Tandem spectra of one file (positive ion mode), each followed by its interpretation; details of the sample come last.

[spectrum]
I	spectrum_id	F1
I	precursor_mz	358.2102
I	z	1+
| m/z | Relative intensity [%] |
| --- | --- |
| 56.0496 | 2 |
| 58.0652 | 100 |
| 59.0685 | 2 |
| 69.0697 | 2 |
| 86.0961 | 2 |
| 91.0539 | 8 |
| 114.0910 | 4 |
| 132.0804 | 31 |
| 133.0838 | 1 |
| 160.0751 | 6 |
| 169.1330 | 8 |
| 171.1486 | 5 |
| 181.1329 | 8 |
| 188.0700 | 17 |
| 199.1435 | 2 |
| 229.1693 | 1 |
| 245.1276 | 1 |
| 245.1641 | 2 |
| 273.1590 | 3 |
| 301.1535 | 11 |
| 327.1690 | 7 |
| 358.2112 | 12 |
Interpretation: Best ion formula, uncertain: C20H28N3O3+. It comes off at 4.6 min.
Peaks:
358.2112 C20H28N3O3+ (precursor)
327.1690 C19H23N2O3+
301.1535 C17H21N2O3+
188.0700 C11H10NO2+
181.1329 C10H17N2O+
171.1486 C9H19N2O+
169.1330 C9H17N2O+
160.0751 C10H10NO+
132.0804 C9H10N+
114.0910 C6H12NO+
91.0539 C7H7+
58.0652 C3H8N+

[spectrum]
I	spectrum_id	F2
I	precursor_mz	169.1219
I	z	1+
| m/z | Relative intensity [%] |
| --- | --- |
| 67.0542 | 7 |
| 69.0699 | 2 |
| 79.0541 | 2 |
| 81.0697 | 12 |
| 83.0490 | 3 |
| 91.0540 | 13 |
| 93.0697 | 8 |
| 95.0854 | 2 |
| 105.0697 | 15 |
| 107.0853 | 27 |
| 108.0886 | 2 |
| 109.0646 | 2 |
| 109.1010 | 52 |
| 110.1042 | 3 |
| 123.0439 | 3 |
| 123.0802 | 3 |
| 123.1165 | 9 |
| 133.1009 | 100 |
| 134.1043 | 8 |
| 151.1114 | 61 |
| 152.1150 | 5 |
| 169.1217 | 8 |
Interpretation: The ion is C10H17O2+. It comes off at 4.6 min.
Peaks:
169.1217 C10H17O2+ (precursor)
151.1114 C10H15O+
133.1009 C10H13+
123.1165 C9H15+
109.1010 C8H13+
107.0853 C8H11+
105.0697 C8H9+
93.0697 C7H9+
91.0540 C7H7+
81.0697 C6H9+
67.0542 C5H7+

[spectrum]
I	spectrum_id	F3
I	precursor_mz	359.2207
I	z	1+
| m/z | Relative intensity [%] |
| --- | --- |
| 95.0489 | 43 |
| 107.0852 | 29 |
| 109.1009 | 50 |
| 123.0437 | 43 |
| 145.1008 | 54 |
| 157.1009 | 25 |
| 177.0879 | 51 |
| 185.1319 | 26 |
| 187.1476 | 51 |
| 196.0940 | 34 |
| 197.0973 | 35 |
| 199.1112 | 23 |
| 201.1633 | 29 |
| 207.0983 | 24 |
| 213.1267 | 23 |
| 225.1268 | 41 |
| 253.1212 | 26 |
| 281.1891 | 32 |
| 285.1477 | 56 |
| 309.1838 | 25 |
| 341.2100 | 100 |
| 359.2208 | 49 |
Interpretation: The ion is C22H31O4+. It comes off at 4.5 min.
Peaks:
359.2208 C22H31O4+ (precursor)
341.2100 C22H29O3+
309.1838 C21H25O2+
285.1477 C18H21O3+
281.1891 C20H25O+
225.1268 C16H17O+
213.1267 C15H17O+
201.1633 C15H21+
199.1112 C14H15O+
187.1476 C14H19+
185.1319 C14H17+
157.1009 C12H13+
145.1008 C11H13+
123.0437 C7H7O2+
109.1009 C8H13+
107.0852 C8H11+
95.0489 C6H7O+

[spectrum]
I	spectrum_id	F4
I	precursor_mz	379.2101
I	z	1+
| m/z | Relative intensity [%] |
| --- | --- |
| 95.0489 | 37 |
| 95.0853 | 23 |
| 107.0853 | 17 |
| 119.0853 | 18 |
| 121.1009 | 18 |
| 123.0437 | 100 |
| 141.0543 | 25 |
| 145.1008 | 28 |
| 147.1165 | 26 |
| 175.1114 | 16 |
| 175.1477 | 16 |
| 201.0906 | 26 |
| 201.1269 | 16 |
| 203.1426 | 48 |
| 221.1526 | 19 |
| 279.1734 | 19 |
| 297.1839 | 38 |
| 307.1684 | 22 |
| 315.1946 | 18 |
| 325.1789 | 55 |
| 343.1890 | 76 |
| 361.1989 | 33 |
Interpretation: The ion is C21H31O6+. It comes off at 4.6 min.
Peaks:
343.1890 C21H27O4+
325.1789 C21H25O3+
315.1946 C20H27O3+
307.1684 C21H23O2+
297.1839 C20H25O2+
279.1734 C20H23O+
221.1526 C14H21O2+
203.1426 C14H19O+
201.1269 C14H17O+
201.0906 C13H13O2+
175.1477 C13H19+
175.1114 C12H15O+
147.1165 C11H15+
145.1008 C11H13+
141.0543 C7H9O3+
123.0437 C7H7O2+
119.0853 C9H11+
107.0853 C8H11+
95.0853 C7H11+
95.0489 C6H7O+

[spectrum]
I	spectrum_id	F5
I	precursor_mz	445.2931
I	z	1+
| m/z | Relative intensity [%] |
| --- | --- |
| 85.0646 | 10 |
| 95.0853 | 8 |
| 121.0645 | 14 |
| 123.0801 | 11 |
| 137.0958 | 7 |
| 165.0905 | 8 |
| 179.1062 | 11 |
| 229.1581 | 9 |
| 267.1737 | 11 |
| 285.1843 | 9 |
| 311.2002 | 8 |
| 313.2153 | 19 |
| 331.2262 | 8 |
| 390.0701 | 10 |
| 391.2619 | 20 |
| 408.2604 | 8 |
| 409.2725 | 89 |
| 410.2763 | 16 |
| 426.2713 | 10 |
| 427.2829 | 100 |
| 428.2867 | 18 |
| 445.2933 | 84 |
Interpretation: C27H41O5+; most likely C27H40O5 as [M+H]+. No structure assigned. It comes off at 4.5 min.
Peaks:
445.2933 C27H41O5+ (precursor)
427.2829 C27H39O4+
409.2725 C27H37O3+
391.2619 C27H35O2+
331.2262 C21H31O3+
313.2153 C21H29O2+
311.2002 C21H27O2+
285.1843 C19H25O2+
267.1737 C19H23O+
229.1581 C16H21O+
179.1062 C11H15O2+
165.0905 C10H13O2+
137.0958 C9H13O+
123.0801 C8H11O+
121.0645 C8H9O+
95.0853 C7H11+
85.0646 C5H9O+

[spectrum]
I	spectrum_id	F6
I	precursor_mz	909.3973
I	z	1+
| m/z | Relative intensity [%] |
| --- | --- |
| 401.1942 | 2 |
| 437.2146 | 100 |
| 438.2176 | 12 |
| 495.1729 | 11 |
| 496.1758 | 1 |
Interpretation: Unassigned. It comes off at 4.6 min.

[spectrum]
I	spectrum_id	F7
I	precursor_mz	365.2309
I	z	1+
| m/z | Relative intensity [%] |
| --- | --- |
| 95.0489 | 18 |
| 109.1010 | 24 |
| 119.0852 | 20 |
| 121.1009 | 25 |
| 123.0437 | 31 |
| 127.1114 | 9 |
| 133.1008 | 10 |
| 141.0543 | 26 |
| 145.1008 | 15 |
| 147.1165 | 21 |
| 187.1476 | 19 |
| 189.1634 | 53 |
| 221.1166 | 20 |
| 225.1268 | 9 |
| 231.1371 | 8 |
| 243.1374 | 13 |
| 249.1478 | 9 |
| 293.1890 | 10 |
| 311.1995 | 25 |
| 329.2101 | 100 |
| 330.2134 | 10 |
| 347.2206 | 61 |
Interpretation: The ion is C21H33O5+. It comes off at 4.5 min.
Peaks:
347.2206 C21H31O4+
329.2101 C21H29O3+
311.1995 C21H27O2+
293.1890 C21H25O+
249.1478 C15H21O3+
231.1371 C15H19O2+
221.1166 C13H17O3+
189.1634 C14H21+
187.1476 C14H19+
147.1165 C11H15+
145.1008 C11H13+
141.0543 C7H9O3+
133.1008 C10H13+
127.1114 C8H15O+
123.0437 C7H7O2+
119.0852 C9H11+
109.1010 C8H13+
95.0489 C6H7O+

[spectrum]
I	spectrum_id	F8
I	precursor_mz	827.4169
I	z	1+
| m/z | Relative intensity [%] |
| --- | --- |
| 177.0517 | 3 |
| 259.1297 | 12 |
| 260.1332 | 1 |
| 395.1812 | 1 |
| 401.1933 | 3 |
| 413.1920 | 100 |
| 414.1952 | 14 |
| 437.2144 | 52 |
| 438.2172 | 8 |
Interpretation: Not annotated. It comes off at 4.5 min.

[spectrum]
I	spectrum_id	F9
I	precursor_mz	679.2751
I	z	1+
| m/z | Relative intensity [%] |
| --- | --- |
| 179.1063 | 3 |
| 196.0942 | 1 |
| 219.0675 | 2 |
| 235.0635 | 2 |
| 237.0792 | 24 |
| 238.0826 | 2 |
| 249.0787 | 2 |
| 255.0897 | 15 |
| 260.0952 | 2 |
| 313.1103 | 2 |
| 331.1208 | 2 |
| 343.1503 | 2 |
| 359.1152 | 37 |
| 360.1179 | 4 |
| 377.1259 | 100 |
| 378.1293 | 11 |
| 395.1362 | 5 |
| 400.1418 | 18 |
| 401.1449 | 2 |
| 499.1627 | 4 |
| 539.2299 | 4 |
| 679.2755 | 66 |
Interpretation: No annotation. It comes off at 4.5 min.

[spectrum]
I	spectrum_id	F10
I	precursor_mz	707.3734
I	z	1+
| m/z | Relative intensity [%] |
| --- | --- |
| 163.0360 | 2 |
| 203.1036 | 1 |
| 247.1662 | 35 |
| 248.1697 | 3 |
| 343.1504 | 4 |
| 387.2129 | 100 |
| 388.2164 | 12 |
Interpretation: Unknown. It comes off at 4.5 min.

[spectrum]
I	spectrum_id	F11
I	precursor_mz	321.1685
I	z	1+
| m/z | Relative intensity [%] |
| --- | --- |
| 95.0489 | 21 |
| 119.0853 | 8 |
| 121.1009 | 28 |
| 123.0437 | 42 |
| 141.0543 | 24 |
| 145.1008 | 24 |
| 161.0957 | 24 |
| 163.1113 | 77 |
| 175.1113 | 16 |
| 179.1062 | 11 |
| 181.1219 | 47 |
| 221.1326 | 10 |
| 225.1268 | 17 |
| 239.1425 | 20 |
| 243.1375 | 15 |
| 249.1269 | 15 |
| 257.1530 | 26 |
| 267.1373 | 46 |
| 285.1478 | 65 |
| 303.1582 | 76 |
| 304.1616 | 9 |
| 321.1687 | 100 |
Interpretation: The ion is C18H25O5+. It comes off at 4.6 min.
Peaks:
321.1687 C18H25O5+ (precursor)
303.1582 C18H23O4+
285.1478 C18H21O3+
267.1373 C18H19O2+
257.1530 C17H21O2+
249.1269 C18H17O+
243.1375 C16H19O2+
239.1425 C17H19O+
225.1268 C16H17O+
221.1326 C17H17+
181.1219 C11H17O2+
179.1062 C11H15O2+
175.1113 C12H15O+
163.1113 C11H15O+
161.0957 C11H13O+
145.1008 C11H13+
141.0543 C7H9O3+
123.0437 C7H7O2+
119.0853 C9H11+
95.0489 C6H7O+

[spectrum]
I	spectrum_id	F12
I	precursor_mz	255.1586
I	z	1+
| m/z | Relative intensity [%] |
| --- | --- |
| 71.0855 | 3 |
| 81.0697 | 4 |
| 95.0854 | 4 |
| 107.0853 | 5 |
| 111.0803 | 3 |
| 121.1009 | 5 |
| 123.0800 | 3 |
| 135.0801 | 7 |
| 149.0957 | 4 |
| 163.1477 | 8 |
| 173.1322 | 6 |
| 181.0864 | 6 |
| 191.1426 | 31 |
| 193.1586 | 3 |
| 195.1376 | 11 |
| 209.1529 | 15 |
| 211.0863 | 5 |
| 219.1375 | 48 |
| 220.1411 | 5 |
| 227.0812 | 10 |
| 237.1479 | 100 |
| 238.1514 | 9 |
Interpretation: C14H23O4+; most likely C14H22O4 as [M+H]+. No structure assigned. It comes off at 4.5 min.
Peaks:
237.1479 C14H21O3+
219.1375 C14H19O2+
209.1529 C13H21O2+
195.1376 C12H19O2+
191.1426 C13H19O+
181.0864 C10H13O3+
173.1322 C13H17+
163.1477 C12H19+
149.0957 C10H13O+
135.0801 C9H11O+
107.0853 C8H11+
95.0854 C7H11+

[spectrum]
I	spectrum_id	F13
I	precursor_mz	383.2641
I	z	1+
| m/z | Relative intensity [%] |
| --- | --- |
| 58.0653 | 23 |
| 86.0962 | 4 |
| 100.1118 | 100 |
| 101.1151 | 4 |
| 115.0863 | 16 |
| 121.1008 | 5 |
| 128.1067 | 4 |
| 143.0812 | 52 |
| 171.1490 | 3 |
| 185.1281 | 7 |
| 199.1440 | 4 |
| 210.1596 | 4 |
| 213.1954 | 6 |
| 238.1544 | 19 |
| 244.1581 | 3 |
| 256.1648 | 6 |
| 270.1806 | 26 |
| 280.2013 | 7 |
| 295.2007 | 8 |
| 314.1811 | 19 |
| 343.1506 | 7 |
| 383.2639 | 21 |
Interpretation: C19H35N4O4+; most likely C19H34N4O4 as [M+H]+. No structure assigned. It comes off at 4.5 min.
Peaks:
383.2639 C19H35N4O4+ (precursor)
295.2007 C16H27N2O3+
280.2013 C15H26N3O2+
270.1806 C13H24N3O3+
256.1648 C12H22N3O3+
238.1544 C12H20N3O2+
213.1954 C12H25N2O+
199.1440 C10H19N2O2+
185.1281 C9H17N2O2+
143.0812 C6H11N2O2+
128.1067 C7H14NO+
115.0863 C5H11N2O+
100.1118 C6H14N+
58.0653 C3H8N+

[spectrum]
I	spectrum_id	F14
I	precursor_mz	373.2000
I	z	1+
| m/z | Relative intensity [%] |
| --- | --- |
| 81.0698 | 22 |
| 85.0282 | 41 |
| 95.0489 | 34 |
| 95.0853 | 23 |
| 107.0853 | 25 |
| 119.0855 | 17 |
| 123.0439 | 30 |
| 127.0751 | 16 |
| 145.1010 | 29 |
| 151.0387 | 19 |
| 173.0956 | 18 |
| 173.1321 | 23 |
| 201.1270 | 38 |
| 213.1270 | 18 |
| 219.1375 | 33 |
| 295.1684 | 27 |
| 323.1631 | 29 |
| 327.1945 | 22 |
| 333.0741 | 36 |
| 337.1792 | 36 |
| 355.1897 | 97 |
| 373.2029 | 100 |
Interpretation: No confident match or formula. It comes off at 4.5 min.

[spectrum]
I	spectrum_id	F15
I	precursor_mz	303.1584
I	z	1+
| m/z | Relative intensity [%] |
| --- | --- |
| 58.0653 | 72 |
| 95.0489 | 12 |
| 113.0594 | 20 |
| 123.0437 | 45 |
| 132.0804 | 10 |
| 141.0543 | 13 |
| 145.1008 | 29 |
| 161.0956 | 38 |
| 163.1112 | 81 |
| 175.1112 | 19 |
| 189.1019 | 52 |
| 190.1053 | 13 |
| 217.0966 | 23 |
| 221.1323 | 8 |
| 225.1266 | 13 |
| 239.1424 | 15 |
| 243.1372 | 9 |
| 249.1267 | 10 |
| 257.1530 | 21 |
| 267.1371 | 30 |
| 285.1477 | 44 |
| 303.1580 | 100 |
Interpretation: The ion is C18H23O4+. It comes off at 4.5 min.
Peaks:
303.1580 C18H23O4+ (precursor)
285.1477 C18H21O3+
267.1371 C18H19O2+
257.1530 C17H21O2+
249.1267 C18H17O+
243.1372 C16H19O2+
239.1424 C17H19O+
225.1266 C16H17O+
221.1323 C17H17+
175.1112 C12H15O+
163.1112 C11H15O+
161.0956 C11H13O+
145.1008 C11H13+
141.0543 C7H9O3+
123.0437 C7H7O2+
113.0594 C6H9O2+
95.0489 C6H7O+

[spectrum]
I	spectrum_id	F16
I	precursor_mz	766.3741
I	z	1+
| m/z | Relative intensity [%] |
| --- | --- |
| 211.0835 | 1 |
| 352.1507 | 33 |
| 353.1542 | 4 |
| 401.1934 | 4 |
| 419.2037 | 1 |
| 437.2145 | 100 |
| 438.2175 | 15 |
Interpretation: Unassigned. It comes off at 4.6 min.

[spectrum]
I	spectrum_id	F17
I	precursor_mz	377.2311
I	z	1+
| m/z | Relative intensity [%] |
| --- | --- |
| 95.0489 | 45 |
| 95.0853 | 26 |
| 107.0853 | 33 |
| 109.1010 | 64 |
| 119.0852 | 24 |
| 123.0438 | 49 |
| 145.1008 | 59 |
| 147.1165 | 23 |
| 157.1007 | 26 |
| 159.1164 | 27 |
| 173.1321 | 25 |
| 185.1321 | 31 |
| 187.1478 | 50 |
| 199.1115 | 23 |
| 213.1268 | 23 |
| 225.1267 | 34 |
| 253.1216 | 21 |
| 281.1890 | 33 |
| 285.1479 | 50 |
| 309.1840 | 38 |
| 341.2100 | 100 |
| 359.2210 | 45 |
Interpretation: The ion is C22H33O5+. Class: Prenol lipids. It comes off at 4.6 min.
Peaks:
359.2210 C22H31O4+
341.2100 C22H29O3+
309.1840 C21H25O2+
281.1890 C20H25O+
213.1268 C15H17O+
199.1115 C14H15O+
187.1478 C14H19+
185.1321 C14H17+
173.1321 C13H17+
159.1164 C12H15+
157.1007 C12H13+
147.1165 C11H15+
145.1008 C11H13+
123.0438 C7H7O2+
119.0852 C9H11+
109.1010 C8H13+
107.0853 C8H11+
95.0853 C7H11+
95.0489 C6H7O+

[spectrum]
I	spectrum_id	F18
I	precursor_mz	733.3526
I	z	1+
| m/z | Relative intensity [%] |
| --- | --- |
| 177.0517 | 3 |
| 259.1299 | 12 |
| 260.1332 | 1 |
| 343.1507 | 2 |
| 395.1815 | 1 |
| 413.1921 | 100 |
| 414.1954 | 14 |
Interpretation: No annotation. It comes off at 4.5 min.

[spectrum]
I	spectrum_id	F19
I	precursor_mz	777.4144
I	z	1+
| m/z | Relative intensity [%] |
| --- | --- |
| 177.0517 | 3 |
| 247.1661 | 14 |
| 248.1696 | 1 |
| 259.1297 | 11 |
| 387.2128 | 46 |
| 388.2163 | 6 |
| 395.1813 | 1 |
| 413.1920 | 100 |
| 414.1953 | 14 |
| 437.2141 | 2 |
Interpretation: No confident match or formula. It comes off at 4.5 min.

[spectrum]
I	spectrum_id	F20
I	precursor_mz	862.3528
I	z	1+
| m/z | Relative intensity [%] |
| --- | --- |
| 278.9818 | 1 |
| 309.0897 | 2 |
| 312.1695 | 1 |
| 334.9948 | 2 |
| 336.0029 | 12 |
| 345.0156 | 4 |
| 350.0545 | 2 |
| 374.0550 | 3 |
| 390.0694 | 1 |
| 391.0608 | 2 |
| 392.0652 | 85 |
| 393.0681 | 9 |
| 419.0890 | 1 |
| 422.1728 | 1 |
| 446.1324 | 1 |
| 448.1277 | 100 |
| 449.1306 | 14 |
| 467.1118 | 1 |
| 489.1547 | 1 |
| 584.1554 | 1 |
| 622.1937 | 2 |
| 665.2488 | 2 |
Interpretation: No confident match or formula. It comes off at 4.6 min.

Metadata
Organism or sample type: Alternaria
MS platform: Q Exactive
Study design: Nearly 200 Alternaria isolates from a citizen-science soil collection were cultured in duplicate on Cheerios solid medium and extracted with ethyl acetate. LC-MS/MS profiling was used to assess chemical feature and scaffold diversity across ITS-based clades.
Material: fungal culture extract
Method: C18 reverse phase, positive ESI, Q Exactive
Extract: ethyl acetate
Time: 3 weeks
Project: Chemical and Genetic Fungal Diversity
MassIVE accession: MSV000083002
